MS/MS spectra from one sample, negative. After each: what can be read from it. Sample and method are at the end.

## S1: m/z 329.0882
59.014:4[C2H3O2-] 71.014:10[C3H3O2-] 73.030:2 85.030:3 101.025:6[C4H5O3-] 108.022:4 109.030:2 113.025:5[C5H5O3-] 121.030:3 122.038:100[C7H6O2-•] 123.046:11 137.025:2 150.056:2 161.046:11[C6H9O5- loss of C8H8O4] 165.056:6[C9H9O3- loss of C5H8O6] 167.035:9[C8H7O4- loss of C6H10O5] 177.056:2 329.088:8[C14H17O9- precursor]
Result: Likely formula C14H18O9 ([M-H]-, ion C14H17O9-). Likely class: Organooxygen compounds. Estimated probability 1.00. Collision energy 27.5.

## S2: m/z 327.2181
57.035:2[C3H5O-] 69.035:1 85.030:6[C4H5O2-] 97.066:5[C6H9O-] 125.098:1 127.113:2[C8H15O-] 171.103:14[C9H15O3- loss of C9H16O2] 183.139:5[C11H19O2- loss of C7H12O3] 193.124:2[C12H17O2- loss of C6H14O3] 209.118:2[C12H17O3- loss of C6H14O2] 211.134:25[C12H19O3- loss of C6H12O2] 212.138:2 221.118:3 229.144:14[C12H21O4- loss of C6H10O] 239.129:2[C13H19O4- loss of C5H12O] 283.117:3 291.196:3[C18H27O3- loss of 2 H2O] 327.218:100[C18H31O5- precursor]
Result: Lipid FA 18:2;O3 (C18H32O5, [M-H]-), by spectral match. Collision energy 27.5.

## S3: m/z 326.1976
59.014:4[C2H3O2-] 68.014:2 84.046:18[C4H6NO-] 102.056:9[C4H8NO2-] 179.144:9[C12H19O- loss of C5H9NO4] 181.160:7[C12H21O- loss of C5H7NO4] 196.171:84[C12H22NO- loss of C5H6O4] 197.155:3 197.174:8 220.207:11[C15H26N- loss of C2H2O5] 238.218:35[C15H28NO- loss of C2O4] 239.222:4 254.213:6[C15H28NO2- loss of C2O3] 264.197:11[C16H26NO2- loss of CH2O3] 282.208:100[C16H28NO3- loss of CO2] 283.211:11 308.187:5[C17H26NO4- loss of H2O] 326.198:33[C17H28NO5- precursor]
Result: Likely formula C17H29NO5 ([M-H]-, ion C17H28NO5-). Estimated probability 0.97. Collision energy 27.5.

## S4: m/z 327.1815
71.014:11[C3H3O2-] 73.030:30[C3H5O2-] 85.030:11[C4H5O2-] 101.025:30[C4H5O3-] 113.025:5[C5H5O3-] 155.035:9[C7H7O4- loss of C10H20O2] 169.160:11[C11H21O- loss of C6H6O5] 171.139:41[C10H19O2- loss of C7H8O4] 173.046:24[C7H9O5- loss of C10H18O] 195.138:4[C12H19O2- loss of C5H8O4] 197.155:100[C12H21O2- loss of C5H6O4] 198.158:7 227.165:17[C13H23O3- loss of C4H4O3] 239.164:4 255.160:21[C14H23O4- loss of C3H4O2] 267.160:5[C15H23O4- loss of C2H4O2] 281.175:6[C16H25O4- loss of CH2O2] 327.181:96[C17H27O6- precursor]
Result: Composition C17H27O6-; not identified further. Estimated probability 0.99. Collision energy 27.5.

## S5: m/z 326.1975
84.046:10[C4H6NO-] 84.082:10[C5H10N-] 94.030:7[C5H4NO-] 100.041:16[C4H6NO2-] 110.061:34[C6H8NO-] 128.072:63[C6H10NO2- loss of C11H18O3] 153.129:11[C10H17O- loss of C7H11NO4] 169.160:10[C11H21O- loss of C6H7NO4] 179.144:24[C12H19O- loss of C5H9NO4] 196.171:83[C12H22NO- loss of C5H6O4] 197.174:6 238.218:58[C15H28NO- loss of C2O4] 264.197:29[C16H26NO2- loss of CH2O3] 282.208:100[C16H28NO3- loss of CO2] 283.211:13 308.187:47[C17H26NO4- loss of H2O] 309.190:6 326.197:48[C17H28NO5- precursor]
Result: Likely formula C17H29NO5 ([M-H]-, ion C17H28NO5-). Estimated probability 0.97. Collision energy 27.5.

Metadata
Species named by the depositors: Houttuynia cordata
Instrument: Q Exactive
Study: Reference metabolome of Houttuynia cordata, several tissues, redundant spectra removed
